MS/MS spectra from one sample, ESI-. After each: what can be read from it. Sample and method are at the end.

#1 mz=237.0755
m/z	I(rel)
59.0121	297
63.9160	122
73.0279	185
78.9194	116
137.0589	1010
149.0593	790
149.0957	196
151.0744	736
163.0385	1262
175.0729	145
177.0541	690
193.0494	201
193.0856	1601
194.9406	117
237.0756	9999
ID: Ion formula C12H13O5-; adduct and structure open. Estimated probability 1.00. tR 89 s. CE 30.
Fragment ions: m/z 73.0279 C3H5O2- | m/z 137.0589 C8H9O2- | m/z 149.0593 C9H9O2- (loss of C3H4O3) | m/z 149.0957 C10H13O- (loss of C2O4) | m/z 151.0744 C9H11O2- (loss of C3H2O3) | m/z 163.0385 C9H7O3- (loss of C3H6O2) | m/z 177.0541 C10H9O3- (loss of C2H4O2) | m/z 193.0494 C10H9O4- (loss of C2H4O) | m/z 193.0856 C11H13O3- (loss of CO2) | m/z 237.0756 precursor

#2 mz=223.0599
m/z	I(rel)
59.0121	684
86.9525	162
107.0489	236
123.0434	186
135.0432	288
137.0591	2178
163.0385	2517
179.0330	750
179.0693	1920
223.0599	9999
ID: Ion formula C11H11O5-; adduct and structure open. Estimated probability 0.99. tR 92 s. CE 30.
Fragment ions: m/z 107.0489 C7H7O- | m/z 123.0434 C7H7O2- | m/z 135.0432 C8H7O2- (loss of C3H4O3) | m/z 137.0591 C8H9O2- (loss of C3H2O3) | m/z 163.0385 C9H7O3- (loss of C2H4O2) | m/z 179.0330 C9H7O4- (loss of C2H4O) | m/z 179.0693 C10H11O3- (loss of CO2) | m/z 223.0599 precursor

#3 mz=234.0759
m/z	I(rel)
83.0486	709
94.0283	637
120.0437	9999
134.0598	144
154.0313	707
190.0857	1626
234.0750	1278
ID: C12H12NO4- fits the precursor and fragments; [M-H]- of C12H13NO4. Structure not assigned. tR 92 s. CE 30.
Fragment ions: m/z 83.0486 C5H7O- | m/z 94.0283 C5H4NO- | m/z 120.0437 C7H6NO- | m/z 190.0857 C11H12NO2- (loss of CO2) | m/z 234.0750 precursor

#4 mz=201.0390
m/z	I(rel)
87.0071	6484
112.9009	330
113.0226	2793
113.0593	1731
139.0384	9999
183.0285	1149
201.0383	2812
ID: Ion formula C8H9O6-; adduct and structure open. Estimated probability 0.94. tR 96 s. CE 30.
Fragment ions: m/z 87.0071 C3H3O3- | m/z 113.0226 C5H5O3- (loss of C3H4O3) | m/z 113.0593 C6H9O2- (loss of C2O4) | m/z 139.0384 C7H7O3- (loss of CH2O3) | m/z 183.0285 C8H7O5- (loss of H2O) | m/z 201.0383 precursor

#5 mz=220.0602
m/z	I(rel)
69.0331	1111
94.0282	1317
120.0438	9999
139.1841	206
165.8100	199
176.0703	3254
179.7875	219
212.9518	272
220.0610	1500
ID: Best ion formula, uncertain: C11H10NO4-. Estimated probability 0.74. tR 114 s. CE 30.
Fragment ions: m/z 69.0331 C4H5O- | m/z 94.0282 C5H4NO- | m/z 120.0438 C7H6NO- | m/z 176.0703 C10H10NO2- (loss of CO2) | m/z 220.0610 precursor

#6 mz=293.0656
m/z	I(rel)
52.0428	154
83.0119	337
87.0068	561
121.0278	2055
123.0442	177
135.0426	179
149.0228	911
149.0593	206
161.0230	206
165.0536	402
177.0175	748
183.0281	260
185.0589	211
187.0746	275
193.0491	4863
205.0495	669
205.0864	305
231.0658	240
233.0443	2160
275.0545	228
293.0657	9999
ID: Ion formula C14H13O7-; adduct and structure open. Estimated probability 0.96. tR 115 s. CE 30.
Fragment ions: m/z 121.0278 C7H5O2- | m/z 149.0228 C8H5O3- | m/z 149.0593 C9H9O2- | m/z 161.0230 C9H5O3- | m/z 165.0536 C9H9O3- | m/z 177.0175 C9H5O4- | m/z 183.0281 C8H7O5- | m/z 185.0589 C12H9O2- | m/z 187.0746 C12H11O2- | m/z 193.0491 C10H9O4- | m/z 205.0495 C11H9O4- (loss of C3H4O3) | m/z 233.0443 C12H9O5- (loss of C2H4O2) | m/z 275.0545 C14H11O6- (loss of H2O) | m/z 293.0657 precursor

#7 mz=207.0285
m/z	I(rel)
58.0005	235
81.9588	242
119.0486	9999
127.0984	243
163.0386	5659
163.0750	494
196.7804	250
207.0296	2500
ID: Likely formula C10H8O5 ([M-H]-, ion C10H7O5-). Estimated probability 0.97. tR 121 s. CE 30.
Fragment ions: m/z 119.0486 C8H7O- (loss of C2O4) | m/z 163.0386 C9H7O3- (loss of CO2) | m/z 207.0296 precursor
Ranked candidates for C10H8O5 [M-H]-: 5-[(E)-2-carboxyethenyl]-2-hydroxybenzoic acid, O=C(O)C=Cc1ccc(O)c(C(=O)O)c1 4% | 4-(2-carboxyethenyl)-2-hydroxybenzoic acid, O=C(O)C=Cc1ccc(C(=O)O)c(O)c1 3% | 2-(4-hydroxy-3-oxo-1H-2-benzofuran-1-yl)acetic acid, O=C(O)CC1OC(=O)c2c(O)cccc21 3% | none of these 90%

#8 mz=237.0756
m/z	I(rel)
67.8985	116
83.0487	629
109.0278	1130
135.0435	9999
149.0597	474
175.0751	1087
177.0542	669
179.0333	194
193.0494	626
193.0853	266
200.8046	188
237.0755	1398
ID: Likely formula C12H14O5 ([M-H]-, ion C12H13O5-). Estimated probability 0.94. tR 121 s. CE 30.
Fragment ions: m/z 83.0487 C5H7O- | m/z 109.0278 C6H5O2- | m/z 135.0435 C8H7O2- | m/z 149.0597 C9H9O2- (loss of C3H4O3) | m/z 175.0751 C11H11O2- (loss of CH2O3) | m/z 177.0542 C10H9O3- (loss of C2H4O2) | m/z 193.0494 C10H9O4- (loss of C2H4O) | m/z 237.0755 precursor

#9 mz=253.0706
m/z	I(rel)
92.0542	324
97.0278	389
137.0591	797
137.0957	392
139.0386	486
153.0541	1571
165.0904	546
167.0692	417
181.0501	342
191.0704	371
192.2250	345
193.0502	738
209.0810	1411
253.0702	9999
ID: Ion formula C12H13O6-; adduct and structure open. Estimated probability 1.00. tR 122 s. CE 30.
Fragment ions: m/z 97.0278 C5H5O2- | m/z 137.0591 C8H9O2- | m/z 137.0957 C9H13O- | m/z 139.0386 C7H7O3- | m/z 153.0541 C8H9O3- | m/z 165.0904 C10H13O2- (loss of C2O4) | m/z 167.0692 C9H11O3- (loss of C3H2O3) | m/z 191.0704 C11H11O3- (loss of CH2O3) | m/z 209.0810 C11H13O4- (loss of CO2) | m/z 253.0702 precursor

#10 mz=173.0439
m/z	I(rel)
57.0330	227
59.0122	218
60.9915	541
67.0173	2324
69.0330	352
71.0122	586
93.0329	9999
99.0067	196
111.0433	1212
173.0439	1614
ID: Tentative: shikimic acid (C7H10O5, [M-H]-), O=C(O)C1=CC(O)C(O)C(O)C1, or a close isomer. Belongs to Organooxygen compounds. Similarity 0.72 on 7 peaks. tR 123 s. CE 30.
Fragment ions: m/z 57.0330 C3H5O- | m/z 69.0330 C4H5O- | m/z 71.0122 C3H3O2- | m/z 93.0329 C6H5O- (loss of CH4O4) | m/z 99.0067 C4H3O3- (loss of C3H6O2) | m/z 111.0433 C6H7O2- (loss of CH2O3) | m/z 173.0439 precursor

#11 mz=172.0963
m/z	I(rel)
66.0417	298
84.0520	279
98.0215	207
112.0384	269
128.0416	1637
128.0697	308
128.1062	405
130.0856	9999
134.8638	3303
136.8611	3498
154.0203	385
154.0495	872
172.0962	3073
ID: Likely formula C8H15NO3 ([M-H]-, ion C8H14NO3-). Class: Carboxylic acids and derivatives. Estimated probability 0.94. tR 130 s. CE 30.
Fragment ions: m/z 128.1062 C7H14NO- (loss of CO2) | m/z 130.0856 C6H12NO2- (loss of C2H2O) | m/z 172.0962 precursor
Ranked candidates for C8H15NO3 [M-H]-: N-acetyl-l-leucine, CC(=O)NC(CC(C)C)C(=O)O 29% | N-Acetyl-allo-isoleucine, CCC(C)C(NC(C)=O)C(=O)O 7% | 6-Acetamidohexanoic acid, CC(=O)NCCCCCC(=O)O 4% | N-acetyl-d-norleucine, CCCCC(NC(C)=O)C(=O)O 4% | none of these 56%

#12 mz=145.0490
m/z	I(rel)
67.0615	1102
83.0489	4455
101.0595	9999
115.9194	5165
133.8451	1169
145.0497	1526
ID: Ion formula C6H9O4-; adduct and structure open. Class: Fatty Acyls. Estimated probability 1.00. tR 135 s. CE 30.
Fragment ions: m/z 83.0489 C5H7O- (loss of CH2O3) | m/z 101.0595 C5H9O2- (loss of CO2) | m/z 145.0497 precursor

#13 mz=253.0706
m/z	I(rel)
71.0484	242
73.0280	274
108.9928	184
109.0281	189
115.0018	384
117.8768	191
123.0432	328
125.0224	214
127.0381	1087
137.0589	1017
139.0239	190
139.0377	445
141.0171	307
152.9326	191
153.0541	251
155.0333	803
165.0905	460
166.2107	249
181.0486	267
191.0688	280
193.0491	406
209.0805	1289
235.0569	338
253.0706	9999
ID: Ion formula C12H13O6-; adduct and structure open. Estimated probability 1.00. tR 149 s. CE 30.
Fragment ions: m/z 73.0280 C3H5O2- | m/z 109.0281 C6H5O2- | m/z 115.0018 C4H3O4- | m/z 123.0432 C7H7O2- | m/z 125.0224 C6H5O3- | m/z 127.0381 C6H7O3- | m/z 137.0589 C8H9O2- | m/z 139.0239 C3H7O6- | m/z 139.0377 C7H7O3- | m/z 141.0171 C6H5O4- | m/z 153.0541 C8H9O3- | m/z 155.0333 C7H7O4- (loss of C5H6O2) | m/z 165.0905 C10H13O2- (loss of C2O4) | m/z 181.0486 C9H9O4- (loss of C3H4O2) | m/z 191.0688 C11H11O3- (loss of CH2O3) | m/z 193.0491 C10H9O4- (loss of C2H4O2) | m/z 209.0805 C11H13O4- (loss of CO2) | m/z 253.0706 precursor

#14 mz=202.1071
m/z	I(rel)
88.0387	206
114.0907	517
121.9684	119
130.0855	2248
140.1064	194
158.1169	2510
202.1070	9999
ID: Likely formula C9H17NO4 ([M-H]-, ion C9H16NO4-). Class: Carboxylic acids and derivatives. Estimated probability 1.00. tR 152 s. CE 30.
Fragment ions: m/z 88.0387 C3H6NO2- | m/z 114.0907 C6H12NO- (loss of C3H4O3) | m/z 130.0855 C6H12NO2- (loss of C3H4O2) | m/z 140.1064 C8H14NO- (loss of CH2O3) | m/z 158.1169 C8H16NO2- (loss of CO2) | m/z 202.1070 precursor
Ranked candidates for C9H17NO4 [M-H]-: N-Lactoyl-leucine (N-Lac-Leu), CC(C)CC(NC(=O)C(C)O)C(=O)O 24% | N-Lactoyl-isoleucine (N-Lac-Ile), CCC(C)C(NC(=O)C(C)O)C(=O)O (in silico) 4% | none of these 72%

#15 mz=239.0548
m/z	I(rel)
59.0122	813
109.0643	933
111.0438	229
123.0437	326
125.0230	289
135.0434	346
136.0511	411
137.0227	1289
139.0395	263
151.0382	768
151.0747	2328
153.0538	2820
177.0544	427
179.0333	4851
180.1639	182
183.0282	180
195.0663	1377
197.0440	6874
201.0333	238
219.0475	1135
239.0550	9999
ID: Ion formula C11H11O6-; adduct and structure open. Estimated probability 1.00. tR 156 s. CE 30.
Fragment ions: m/z 109.0643 C7H9O- | m/z 123.0437 C7H7O2- | m/z 125.0230 C6H5O3- | m/z 135.0434 C8H7O2- | m/z 137.0227 C7H5O3- | m/z 151.0382 C8H7O3- (loss of C3H4O3) | m/z 151.0747 C9H11O2- (loss of C2O4) | m/z 153.0538 C8H9O3- (loss of C3H2O3) | m/z 177.0544 C10H9O3- (loss of CH2O3) | m/z 179.0333 C9H7O4- (loss of C2H4O2) | m/z 197.0440 C9H9O5- (loss of C2H2O) | m/z 239.0550 precursor

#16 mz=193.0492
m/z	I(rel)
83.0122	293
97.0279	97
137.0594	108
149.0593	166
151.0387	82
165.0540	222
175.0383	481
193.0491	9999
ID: Likely formula C10H10O4 ([M-H]-, ion C10H9O4-). Estimated probability 0.80. tR 157 s. CE 30.
Fragment ions: m/z 83.0122 C4H3O2- | m/z 97.0279 C5H5O2- (loss of C5H4O2) | m/z 137.0594 C8H9O2- (loss of C2O2) | m/z 149.0593 C9H9O2- (loss of CO2) | m/z 151.0387 C8H7O3- (loss of C2H2O) | m/z 165.0540 C9H9O3- (loss of CO) | m/z 175.0383 C10H7O3- (loss of H2O) | m/z 193.0491 precursor

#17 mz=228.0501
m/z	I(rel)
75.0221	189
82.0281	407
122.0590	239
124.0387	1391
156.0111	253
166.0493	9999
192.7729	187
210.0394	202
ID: C9H10NO6- fits the precursor and fragments; [M-H]- of C9H11NO6. Structure not assigned. tR 161 s. CE 30.
Fragment ions: m/z 82.0281 C4H4NO- | m/z 124.0387 C6H6NO2- | m/z 166.0493 C8H8NO3- (loss of CH2O3)

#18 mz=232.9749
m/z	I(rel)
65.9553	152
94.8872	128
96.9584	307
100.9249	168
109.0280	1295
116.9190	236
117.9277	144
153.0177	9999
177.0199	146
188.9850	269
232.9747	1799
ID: Likely formula C7H6O7S ([M-H]-, ion C7H5O7S-). Class: Organic sulfuric acids and derivatives. Estimated probability 0.98. tR 167 s. CE 30.
Fragment ions: m/z 109.0280 C6H5O2- | m/z 153.0177 C7H5O4- (loss of SO3) | m/z 232.9747 precursor
Ranked candidates for C7H6O7S [M-H]-: 3,5-Dihydroxybenzoic acid sulfate, O=C(O)c1cc(O)cc(OS(=O)(=O)O)c1 37% | 4-Hydroxy-3-(sulfooxy)benzoic acid, O=C(O)c1ccc(O)c(OS(=O)(=O)O)c1 5% | O=C(O)c1ccc(OS(=O)(=O)O)c(O)c1 4% | none of these 54%

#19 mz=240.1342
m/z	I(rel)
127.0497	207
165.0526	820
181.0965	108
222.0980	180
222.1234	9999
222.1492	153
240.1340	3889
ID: Likely formula C11H19N3O3 ([M-H]-, ion C11H18N3O3-). Class: Carboxylic acids and derivatives. Estimated probability 0.98. tR 169 s. CE 30.
Fragment ions: m/z 222.1234 C11H16N3O2- (loss of H2O) | m/z 240.1340 precursor
Ranked candidates for C11H19N3O3 [M-H]-: CC(C)CC1NC(=O)C(CCC(N)=O)NC1=O 16% | 3-(5-butan-2-yl-3,6-dioxopiperazin-2-yl)propanamide, CCC(C)C1NC(=O)C(CCC(N)=O)NC1=O (in silico) 3% | none of these 81%

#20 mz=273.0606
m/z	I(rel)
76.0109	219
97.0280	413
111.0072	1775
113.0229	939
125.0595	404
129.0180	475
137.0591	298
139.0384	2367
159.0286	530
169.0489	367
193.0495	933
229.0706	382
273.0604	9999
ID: Ion formula C11H13O8-; adduct and structure open. Estimated probability 0.99. tR 172 s. CE 30.
Fragment ions: m/z 97.0280 C5H5O2- | m/z 111.0072 C5H3O3- | m/z 113.0229 C5H5O3- | m/z 125.0595 C7H9O2- | m/z 129.0180 C5H5O4- | m/z 137.0591 C8H9O2- | m/z 139.0384 C7H7O3- | m/z 159.0286 C6H7O5- | m/z 169.0489 C8H9O4- | m/z 193.0495 C10H9O4- (loss of CH4O4) | m/z 229.0706 C10H13O6- (loss of CO2) | m/z 273.0604 precursor

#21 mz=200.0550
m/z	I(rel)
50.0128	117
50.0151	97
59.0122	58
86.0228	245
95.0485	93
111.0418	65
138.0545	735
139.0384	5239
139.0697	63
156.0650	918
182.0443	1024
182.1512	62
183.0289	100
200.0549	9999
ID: Likely formula C8H11NO5 ([M-H]-, ion C8H10NO5-). Estimated probability 0.74. tR 174 s. CE 30.
Fragment ions: m/z 138.0545 C7H8NO2- (loss of CH2O3) | m/z 139.0384 C7H7O3- (loss of CH3NO2) | m/z 156.0650 C7H10NO3- (loss of CO2) | m/z 182.0443 C8H8NO4- (loss of H2O) | m/z 200.0549 precursor

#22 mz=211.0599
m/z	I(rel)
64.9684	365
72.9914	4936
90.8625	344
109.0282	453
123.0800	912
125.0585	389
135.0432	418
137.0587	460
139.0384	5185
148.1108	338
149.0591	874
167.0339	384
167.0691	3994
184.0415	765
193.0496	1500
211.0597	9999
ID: Best ion formula, uncertain: C10H11O5-. Estimated probability 0.89. tR 175 s. CE 30.
Fragment ions: m/z 72.9914 C2HO3- | m/z 109.0282 C6H5O2- | m/z 123.0800 C8H11O- (loss of C2O4) | m/z 135.0432 C8H7O2- (loss of C2H4O3) | m/z 137.0587 C8H9O2- (loss of C2H2O3) | m/z 139.0384 C7H7O3- (loss of C3H4O2) | m/z 149.0591 C9H9O2- (loss of CH2O3) | m/z 167.0339 C8H7O4- (loss of C2H4O) | m/z 167.0691 C9H11O3- (loss of CO2) | m/z 193.0496 C10H9O4- (loss of H2O) | m/z 211.0597 precursor

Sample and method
Organism: Homo sapiens
Mass spectrometer: Thermo Q Exactive Plus Orbitrap
Study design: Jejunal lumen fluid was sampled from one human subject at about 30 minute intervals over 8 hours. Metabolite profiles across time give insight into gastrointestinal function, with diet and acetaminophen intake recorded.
This injection: material: jejunum lumen supernatant; time: time point 14; method: HILIC, negative mode; factor: Time point 14
Data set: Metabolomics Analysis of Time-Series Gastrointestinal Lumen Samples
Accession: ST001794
